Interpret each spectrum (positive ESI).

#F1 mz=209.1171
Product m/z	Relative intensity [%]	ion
93.0704	12	C7H9+
95.0496	13	C6H7O+
105.0702	9	C8H9+
107.0859	14	C8H11+
109.1015	65	C8H13+
111.0443	18	C6H7O2+ (loss of C6H10O)
113.0600	29	C6H9O2+ (loss of C6H8O)
121.1014	77	C9H13+ (loss of C3H4O3)
135.0805	10	C9H11O+ (loss of C3H6O2)
145.1012	20	C11H13+ (loss of CH2O2 + H2O)
149.0234	30
149.0961	100	C10H13O+ (loss of C2H4O2)
149.1323	11
151.1117	16	C10H15O+ (loss of C2H2O2)
163.1117	25	C11H15O+ (loss of CH2O2)
173.0961	14	C12H13O+ (loss of 2 H2O)
191.1067	33	C12H15O2+ (loss of H2O)
191.1429	18
Call: Ion formula C12H17O3+; adduct and structure open. Confidence 1.00. Eluted at 399 s.

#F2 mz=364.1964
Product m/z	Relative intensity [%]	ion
83.0496	4	C5H7O+
101.0601	21	C5H9O2+
102.0554	5
111.0443	36	C6H7O2+
129.0547	51	C6H9O3+
147.0652	40	C6H11O4+
183.1016	12	C10H15O3+
186.1125	11	C9H16NO3+
201.1121	100	C10H17O4+
329.1621	6
347.1441	2
Call: Ion formula C16H30NO8+; adduct and structure open. Likely class: Carboxylic acids and derivatives. Confidence 1.00. Eluted at 396 s.

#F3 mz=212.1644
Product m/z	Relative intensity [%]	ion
79.0548	10	C6H7+
81.0705	34	C6H9+
83.0861	39	C6H11+
93.0704	33	C7H9+
95.0860	13	C7H11+
97.0652	15	C6H9O+
100.0761	10	C5H10NO+
107.0859	27	C8H11+
109.1015	9	C8H13+
111.0808	12	C7H11O+
121.1014	19	C9H13+ (loss of C3H9NO2)
149.1325	73	C11H17+ (loss of CH5NO2)
159.1168	13	C12H15+ (loss of 2 H2O + NH3)
166.1590	100	C11H20N+ (loss of CH2O2)
167.1430	21	C11H19O+ (loss of CH3NO)
184.1696	13	C11H22NO+ (loss of CO)
194.1539	17	C12H20NO+ (loss of H2O)
212.1644	96	C12H22NO2+ precursor
Call: Ion formula C12H22NO2+; adduct and structure open. Confidence 1.00. Eluted at 397 s.

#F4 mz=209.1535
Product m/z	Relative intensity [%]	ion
93.0704	17	C7H9+
107.0860	29	C8H11+
109.0651	27	C7H9O+
109.1015	100	C8H13+
113.0600	15	C6H9O2+ (loss of C7H12)
121.1014	46	C9H13+ (loss of C4H8O2)
135.0805	24	C9H11O+ (loss of C4H10O)
135.1170	15	C10H15+ (loss of C3H6O2)
145.1012	20	C11H13+ (loss of C2H8O2)
149.0961	56	C10H13O+ (loss of C3H8O)
149.1325	21	C11H17+ (loss of C2H4O2)
151.1118	45	C10H15O+ (loss of C3H6O)
163.1118	27	C11H15O+ (loss of C2H6O)
173.1325	17	C13H17+ (loss of 2 H2O)
191.0701	17
191.1067	28
191.1431	48	C13H19O+ (loss of H2O)
209.1525	19	C13H21O2+ precursor
Call: Ion formula C13H21O2+; adduct and structure open. Confidence 1.00. Eluted at 402 s.

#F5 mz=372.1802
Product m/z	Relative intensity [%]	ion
79.0548	5	C6H7+
91.0547	30	C7H7+
105.0702	14	C8H9+
107.0495	6	C7H7O+
107.0859	6	C8H11+
115.0545	12	C9H7+
117.0701	100	C9H9+
119.0857	25	C9H11+
121.0650	9	C8H9O+
129.0699	15	C10H9+
135.0805	13	C9H11O+
145.0648	60	C10H9O+
174.0914	14	C11H12NO+
192.1018	6	C11H14NO2+
246.1124	15	C14H16NO3+
319.1524	6
337.1624	5
354.1701	27	C21H24NO4+ (loss of H2O)
Call: C21H26NO5+; most likely C21H25NO5 as [M+H]+. No structure assigned. Confidence 0.76. Eluted at 391 s.

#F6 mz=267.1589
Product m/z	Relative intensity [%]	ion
93.0704	37	C7H9+
95.0860	30	C7H11+
107.0859	35	C8H11+
109.1015	56	C8H13+
111.0444	69	C6H7O2+
119.0858	35	C9H11+
121.1014	38	C9H13+
145.1013	40	C11H13+
151.0755	39	C9H11O2+
173.0963	42	C12H13O+ (loss of C3H10O3)
189.1274	45	C13H17O+ (loss of C2H6O3)
191.1066	41	C12H15O2+ (loss of C3H8O2)
193.0860	37	C11H13O3+ (loss of C4H10O)
207.1380	42	C13H19O2+ (loss of C2H4O2)
209.1171	66	C12H17O3+ (loss of C3H6O)
231.1378	49	C15H19O2+ (loss of 2 H2O)
249.1482	100	C15H21O3+ (loss of H2O)
267.1576	49	C15H23O4+ precursor
Call: Ion formula C15H23O4+; adduct and structure open. Confidence 1.00. Eluted at 398 s.

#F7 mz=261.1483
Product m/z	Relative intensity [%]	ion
83.0497	4	C5H7O+
95.0496	15	C6H7O+
95.0860	8	C7H11+
101.0601	12	C5H9O2+
109.1014	56	C8H13+
111.0443	14	C6H7O2+
115.0756	70	C6H11O2+
119.0856	7	C9H11+
123.0442	100	C7H7O2+
125.0599	6	C7H9O2+
129.0548	11	C6H9O3+
137.0961	22	C9H13O+
143.0703	4	C7H11O3+
159.0801	4	C11H11O+
205.0858	49	C12H13O3+ (loss of C4H8)
219.1374	6	C14H19O2+ (loss of C2H2O)
243.1112	5
261.1486	19	C16H21O3+ precursor
Call: Ion formula C16H21O3+; adduct and structure open. Confidence 0.99. Eluted at 408 s.

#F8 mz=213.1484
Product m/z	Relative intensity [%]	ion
83.0861	8
85.0653	8
93.0704	10	C7H9+
95.0859	8	C7H11+
107.0859	15	C8H11+
109.1015	35	C8H13+
111.0807	16	C7H11O+
119.0857	17	C9H11+ (loss of C3H10O3)
121.1013	61	C9H13+ (loss of C3H8O3)
135.1169	17	C10H15+ (loss of C2H6O3)
137.0961	100	C9H13O+ (loss of C3H8O2)
149.1325	43	C11H17+ (loss of CH2O2 + H2O)
153.1275	7	C10H17O+ (loss of C2H4O2)
155.1065	4
159.1168	9	C12H15+ (loss of 3 H2O)
167.1429	5	C11H19O+ (loss of CH2O2)
177.1273	42	C12H17O+ (loss of 2 H2O)
195.1379	48	C12H19O2+ (loss of H2O)
Call: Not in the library, but it fragments like Loliolide (CC1(C)CC(O)CC2(C)OC(=O)C=C12) offset by +16.0313 = +CH4. (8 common, 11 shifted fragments) Ion C12H21O3+, neutral C12H20O3. The scaffold is a hypothesis. Eluted at 406 s.

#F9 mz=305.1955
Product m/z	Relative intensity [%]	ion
83.0497	22	C5H7O+
101.0601	78	C5H9O2+
107.0858	12	C8H11+
109.1015	12	C8H13+
111.0444	92	C6H7O2+
121.0652	13	C8H9O+
129.0547	100	C6H9O3+
147.0652	81	C6H11O4+
159.1168	12	C12H15+
177.0894	13
183.1018	16
215.1275	83	C11H19O4+ (loss of C4H10O2)
241.1584	11
245.1152	12
245.1528	11
287.1282	13
287.1635	21
287.1869	22
Call: C15H29O6+; most likely C15H28O6 as [M+H]+. No structure assigned. Likely class: Fatty Acyls. Confidence 0.95. Eluted at 389 s.

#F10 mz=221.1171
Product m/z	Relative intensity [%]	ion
83.0497	14	C5H7O+
85.0290	37	C4H5O2+
105.0703	5	C8H9+
107.0859	3
119.0857	5	C9H11+
133.1013	6	C10H13+ (loss of C3H4O3)
137.0598	5	C8H9O2+ (loss of C5H8O)
137.0961	25	C9H13O+ (loss of C4H4O2)
146.0726	4
147.1171	4
161.0961	100	C11H13O+ (loss of C2H4O2)
163.0753	15	C10H11O2+ (loss of C3H6O)
165.0546	52	C9H9O3+ (loss of C4H8)
175.1117	5	C12H15O+ (loss of CH2O2)
179.1066	6	C11H15O2+ (loss of C2H2O)
203.1066	47	C13H15O2+ (loss of H2O)
203.1412	4
221.1167	20	C13H17O3+ precursor
Call: Ion formula C13H17O3+; adduct and structure open. Confidence 1.00. Eluted at 394 s.

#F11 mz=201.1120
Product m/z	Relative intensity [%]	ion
81.0705	12	C6H9+
83.0498	24	C5H7O+
95.0862	9	C7H11+
101.0601	100	C5H9O2+
111.0444	91	C6H7O2+ (loss of C4H10O2)
117.0701	5	C9H9+ (loss of CH8O4)
123.0808	6	C8H11O+ (loss of C2H6O3)
123.1175	6	C9H15+ (loss of CH2O4)
128.1436	22
129.0548	100	C6H9O3+ (loss of C4H8O)
141.0913	6	C8H13O2+ (loss of C2H4O2)
145.1012	8
147.0652	47	C6H11O4+ (loss of C4H6)
159.0920	4
159.1164	12
173.0961	7
183.1018	14	C10H15O3+ (loss of H2O)
201.1118	22	C10H17O4+ precursor
Call: Ion formula C10H17O4+; adduct and structure open. Confidence 1.00. Eluted at 394 s.

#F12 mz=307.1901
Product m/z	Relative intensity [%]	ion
81.0704	4	C6H9+
95.0496	4	C6H7O+
107.0858	6	C8H11+
109.0651	13	C7H9O+
109.1015	100	C8H13+
119.0856	5	C9H11+
123.0806	7	C8H11O+
127.1119	4
137.0598	7	C8H9O2+
151.0753	29	C9H11O2+
189.1273	10	C13H17O+
207.1378	14	C13H19O2+
233.1170	4
243.1380	4
271.1694	6	C18H23O2+ (loss of 2 H2O)
289.1436	4
289.1799	11	C18H25O3+ (loss of H2O)
307.1906	18	C18H27O4+ precursor
Call: Ion formula C18H27O4+; adduct and structure open. Confidence 0.99. Eluted at 407 s.

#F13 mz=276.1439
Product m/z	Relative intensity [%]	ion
87.0446	35	C4H7O2+
100.1125	3
155.0702	100	C8H11O3+
173.0808	19	C8H13O4+
191.0922	4	C8H15O5+ (loss of C4H7NO)
241.1066	10	C12H17O5+ (loss of H2O + NH3)
244.0966	2
259.1175	58	C12H19O6+ (loss of NH3)
276.1424	13	C12H22NO6+ precursor
Call: Ion formula C12H22NO6+; adduct and structure open. Confidence 1.00. Eluted at 408 s.

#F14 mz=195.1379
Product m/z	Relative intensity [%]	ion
79.0547	3
85.0653	9	C5H9O+
91.0548	5	C7H7+
93.0703	15	C7H9+
95.0860	6	C7H11+
107.0859	15	C8H11+ (loss of C4H8O2)
109.1015	12	C8H13+ (loss of C4H6O2)
111.0807	12	C7H11O+ (loss of C5H8O)
119.0858	18	C9H11+ (loss of C3H8O2)
121.1014	69	C9H13+ (loss of C3H6O2)
135.0807	4	C9H11O+ (loss of C3H8O)
135.1169	20	C10H15+ (loss of C2H4O2)
137.0961	100	C9H13O+ (loss of C3H6O)
149.1325	22	C11H17+ (loss of CH2O2)
159.1168	8	C12H15+ (loss of 2 H2O)
171.0470	5
177.1273	30	C12H17O+ (loss of H2O)
195.1379	32	C12H19O2+ precursor
Call: Ion formula C12H19O2+; adduct and structure open. Confidence 1.00. May be an in-source fragment of F8. Eluted at 405 s.

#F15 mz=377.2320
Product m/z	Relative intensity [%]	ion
133.1012	12	C10H13+
169.1012	12	C13H13+
173.1325	17	C13H17+
183.1168	13	C14H15+
185.1324	12	C14H17+
197.1324	75	C15H17+
201.1272	15	C14H17O+
211.1479	19	C16H19+
213.1273	31	C15H17O+
215.1430	54	C15H19O+
229.1586	18	C16H21O+
239.1428	12
239.1794	39	C18H23+
257.1538	29	C17H21O2+
257.1899	100	C18H25O+
281.1898	21	C20H25O+ (loss of C2H8O4)
299.2003	53	C20H27O2+ (loss of C2H6O3)
377.2324	16	C22H33O5+ precursor
Call: Ion formula C22H33O5+; adduct and structure open. Confidence 1.00. Eluted at 394 s.

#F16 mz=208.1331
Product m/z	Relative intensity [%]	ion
84.9603	23
100.0761	10	C5H10NO+
102.9707	5
120.9808	3
125.9863	4
135.0442	88	C8H7O2+ (loss of C4H11N)
143.9970	7
208.1332	100	C12H18NO2+ precursor
Call: Ion formula C12H18NO2+; adduct and structure open. Likely class: Benzene and substituted derivatives. Confidence 1.00. Eluted at 396 s.

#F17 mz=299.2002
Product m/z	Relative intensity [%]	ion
81.0705	20	C6H9+
85.0653	19	C5H9O+
95.0860	28	C7H11+
105.0703	18	C8H9+
107.0859	22	C8H11+
109.1014	18	C8H13+
119.0858	20	C9H11+
123.0807	87	C8H11O+
147.1171	22	C11H15+
155.1066	20	C9H15O2+
171.1169	19	C13H15+
197.1324	43	C15H17+
211.1120	43	C15H15O+ (loss of C5H12O)
211.1486	24	C16H19+ (loss of C4H8O2)
241.1585	21	C17H21O+ (loss of C3H6O)
253.1953	79	C19H25+ (loss of CH2O2)
281.1910	41	C20H25O+ (loss of H2O)
299.2007	100	C20H27O2+ precursor
Call: Ion formula C20H27O2+; adduct and structure open. Confidence 1.00. Eluted at 396 s.

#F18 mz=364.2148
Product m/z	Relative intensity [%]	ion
85.0654	12	C5H9O+
101.0602	3
102.0554	78	C4H8NO2+
111.0444	7	C6H7O2+
129.0547	6	C6H9O3+
147.0653	3
168.1019	4	C9H14NO2+
186.1125	100	C9H16NO3+
201.1122	52	C10H17O4+
262.1475	3
347.1475	2
Call: C17H34NO5S+; most likely C17H33NO5S as [M+H]+. No structure assigned. Confidence 0.74. Eluted at 400 s.
Chance of each structure for C17H33NO5S [M+H]+: CCCC(O)CC(SCC(C(=O)O)N(C)C(=O)CC(C)C)C(C)O 0.38 | CCCC(O)CC(O)C(C)SCC(C(=O)O)N(C)C(=O)CC(C)C 0.12 | not listed 0.50

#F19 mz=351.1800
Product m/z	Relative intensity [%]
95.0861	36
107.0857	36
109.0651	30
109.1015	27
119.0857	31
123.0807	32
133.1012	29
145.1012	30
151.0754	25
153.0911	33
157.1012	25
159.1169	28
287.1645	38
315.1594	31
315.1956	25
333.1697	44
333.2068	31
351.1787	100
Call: No annotation. Eluted at 399 s.

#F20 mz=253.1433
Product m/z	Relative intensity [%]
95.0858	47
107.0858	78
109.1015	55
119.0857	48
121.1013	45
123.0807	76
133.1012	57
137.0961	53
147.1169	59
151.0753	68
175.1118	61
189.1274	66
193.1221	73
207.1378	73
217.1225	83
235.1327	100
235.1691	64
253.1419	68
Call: Unassigned. Eluted at 393 s.

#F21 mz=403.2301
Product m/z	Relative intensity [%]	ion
81.0703	2
93.0703	2
95.0860	2
105.0702	2
107.0859	2
109.0651	2
119.0858	3
121.1013	2
133.1012	2
331.2090	82	C15H32NaO6+ (loss of C3H4O2)
339.1576	2
385.1627	3
403.2295	100	C18H36NaO8+ precursor
Call: C18H36NaO8+; most likely C18H36O8 as [M+Na]+. No structure assigned. Likely class: Carboxylic acids and derivatives. Confidence 0.92. Eluted at 389 s.
Chance of each structure for C18H36O8 [M+Na]+: CCC(C)COCCOCCOCCOCCOCCOCCC(=O)O 0.27 | CCCCCOCCOCCOCCOCCOCCOCCC(=O)O 0.22 | CC(O)COC(C)COC(C)COC(C)COC(C)COCCC(=O)O 0.05 | not listed 0.46

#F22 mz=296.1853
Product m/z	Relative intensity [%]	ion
91.0546	8	C7H7+
93.0702	8	C7H9+
95.0496	9	C6H7O+
95.0860	12	C7H11+
105.0701	6	C8H9+
107.0858	6	C8H11+
109.1015	100	C8H13+
119.0857	15	C9H11+
123.0442	66	C7H7O2+
125.0598	16	C7H9O2+
137.0961	33	C9H13O+
161.1325	8	C12H17+
203.1064	6	C13H15O2+ (loss of C3H11NO2)
205.0858	53
236.1643	20	C14H22NO2+ (loss of C2H4O2)
261.1483	27	C16H21O3+ (loss of H2O + NH3)
279.1588	15	C16H23O4+ (loss of NH3)
296.1854	12	C16H26NO4+ precursor
Call: Ion formula C16H26NO4+; adduct and structure open. Confidence 1.00. Eluted at 408 s.

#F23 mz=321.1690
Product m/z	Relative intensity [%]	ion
81.0705	12	C6H9+
95.0859	12	C7H11+
105.0703	11	C8H9+
107.0858	13	C8H11+
109.0650	14	C7H9O+
109.1014	12	C8H13+
119.0857	12	C9H11+
121.1014	12	C9H13+
123.0806	13	C8H11O+
133.1012	13	C10H13+
145.1010	11	C11H13+
159.1166	11	C12H15+
257.1536	24	C17H21O2+ (loss of CH2O2 + H2O)
261.1491	11	C16H21O3+ (loss of C2H4O2)
275.1640	16	C17H23O3+ (loss of CH2O2)
285.1486	19	C18H21O3+ (loss of 2 H2O)
303.1589	32	C18H23O4+ (loss of H2O)
321.1680	100	C18H25O5+ precursor
Call: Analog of Burrodin (C=C1C(=O)OC2CC(C)C3C(O)CC(=O)C3(C)CC12); mass difference +56.0262, +C3H4O. 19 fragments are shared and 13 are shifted. That gives C18H24O5 ([M+H]+). The formula is firmer than the structure. Eluted at 406 s.

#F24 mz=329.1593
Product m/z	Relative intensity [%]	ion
81.0704	2
83.0497	19	C5H7O+
95.0860	3
101.0601	71	C5H9O2+
107.0861	3
111.0444	89	C6H7O2+
119.0857	2
121.1010	2
129.0547	100	C6H9O3+
145.1009	2
147.0652	57	C6H11O4+
155.1067	2
183.1017	23	C10H15O3+
201.1121	87	C10H17O4+
311.1641	3
Call: Ion formula C16H25O7+; adduct and structure open. Confidence 0.99. Eluted at 393 s.
Chance of each structure for C16H26O8 [M+H-H2O]+: 6-[4-(5-carboxypentanoyloxy)butoxy]-6-oxohexanoic acid, O=C(O)CCCCC(=O)OCCCCOC(=O)CCCCC(=O)O 0.31 | 6-[3-(5-carboxypentanoyloxy)butoxy]-6-oxohexanoic acid, CC(CCOC(=O)CCCCC(=O)O)OC(=O)CCCCC(=O)O 0.12 | CC(COC(=O)CCCCC(=O)O)COC(=O)CCCCC(=O)O 0.12 | not listed 0.45

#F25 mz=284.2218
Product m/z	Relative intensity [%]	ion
85.0653	15	C5H9O+
99.0445	15	C5H7O2+
109.1015	23	C8H13+
121.1015	21	C9H13+
123.1171	14	C9H15+
133.1012	27	C10H13+
135.1169	21	C10H15+
141.1273	26	C9H17O+
170.1542	14	C10H20NO+
189.1276	19	C13H17O+ (loss of C3H13NO2)
189.1636	40	C14H21+ (loss of C2H9NO3)
206.1904	27	C14H24N+ (loss of C2H6O3)
209.1170	22
224.2008	100	C14H26NO+ (loss of C2H4O2)
231.1378	21
249.1485	41
266.2115	44	C16H28NO2+ (loss of H2O)
267.1590	39
Call: Ion formula C16H30NO3+; adduct and structure open. Confidence 0.99. Eluted at 409 s.

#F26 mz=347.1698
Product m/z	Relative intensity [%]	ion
83.0497	9	C5H7O+
101.0601	41	C5H9O2+
111.0444	57	C6H7O2+
129.0547	74	C6H9O3+
147.0652	58	C6H11O4+
183.1017	16	C10H15O3+
201.1121	100	C10H17O4+
329.1771	3
Call: C16H27O8+; most likely C16H26O8 as [M+H]+. No structure assigned. Confidence 0.92. Eluted at 395 s.
Chance of each structure for C16H26O8 [M+H]+: 6-[4-(5-carboxypentanoyloxy)butoxy]-6-oxohexanoic acid, O=C(O)CCCCC(=O)OCCCCOC(=O)CCCCC(=O)O 0.46 | 6-[3-(5-carboxypentanoyloxy)butoxy]-6-oxohexanoic acid, CC(CCOC(=O)CCCCC(=O)O)OC(=O)CCCCC(=O)O 0.15 | CC(COC(=O)CCCCC(=O)O)COC(=O)CCCCC(=O)O 0.05 | not listed 0.34

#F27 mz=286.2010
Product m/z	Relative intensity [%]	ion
81.0705	10	C6H9+
90.0555	8	C3H8NO2+
95.0860	10	C7H11+
107.0858	4	C8H11+
119.0858	4	C9H11+
121.1014	5	C9H13+
123.0807	9	C8H11O+
133.1011	4
137.1326	6	C10H17+
160.0604	7	C6H10NO4+
166.1590	20	C11H20N+
173.1325	9	C13H17+
223.1331	4	C13H19O3+ (loss of C2H9NO)
226.1801	100	C13H24NO2+ (loss of C2H4O2)
233.1534	11	C15H21O2+ (loss of 2 H2O + NH3)
251.1644	6	C15H23O3+ (loss of H2O + NH3)
269.1382	4
286.2012	52	C15H28NO4+ precursor
Call: Ion formula C15H28NO4+; adduct and structure open. Likely class: Carboxylic acids and derivatives. Confidence 1.00. Eluted at 407 s.

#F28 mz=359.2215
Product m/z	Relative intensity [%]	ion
111.0807	24	C7H11O+
123.0806	33	C8H11O+
159.1169	25	C12H15+
171.1167	29	C13H15+
183.1166	26	C14H15+
187.1115	31	C13H15O+
197.1325	48	C15H17+
199.1117	26	C14H15O+
211.1481	33	C16H19+
213.1273	19	C15H17O+
215.1427	24	C15H19O+
221.1326	30
239.1430	56	C17H19O+
239.1788	23
257.1899	50	C18H25O+
281.1895	39	C20H25O+ (loss of C2H6O3)
299.2002	48	C20H27O2+ (loss of C2H4O2)
359.2213	100	C22H31O4+ precursor
Call: Ion formula C22H31O4+; adduct and structure open. Confidence 1.00. Eluted at 395 s.

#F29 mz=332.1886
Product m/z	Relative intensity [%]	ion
93.0704	6	C7H9+
109.1015	6	C8H13+
127.0577	7	C7H11S+
131.0340	6	C5H7O4+
150.1278	6	C10H16N+
152.1431	5	C10H18N+
155.0892	5	C9H15S+
167.0889	22	C10H15S+
169.1046	19	C10H17S+
184.1154	36	C10H18NS+
186.1310	9	C10H20NS+
198.1489	47	C11H20NO2+
202.1259	100	C10H20NOS+
230.1212	5	C11H20NO2S+
248.1314	70	C11H22NO3S+ (loss of C5H8O)
270.1884	6	C15H28NOS+ (loss of CH2O3)
296.1680	13	C16H26NO2S+ (loss of 2 H2O)
332.1877	12	C16H30NO4S+ precursor
Call: C16H30NO4S+; most likely C16H29NO4S as [M+H]+. No structure assigned. Confidence 0.89. Eluted at 393 s.

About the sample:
Source given for the study: environmental samples
Instrument: Q Exactive
Preparation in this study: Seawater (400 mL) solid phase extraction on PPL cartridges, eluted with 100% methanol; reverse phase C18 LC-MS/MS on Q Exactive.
Depth (m): 15
Setting: nearshore
Material: seawater dissolved organic matter
Method: C18 reverse phase, Q Exactive
Extract: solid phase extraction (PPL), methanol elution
Dataset: DOM samples from Aruba 2019
Tags: dissolved organic matter
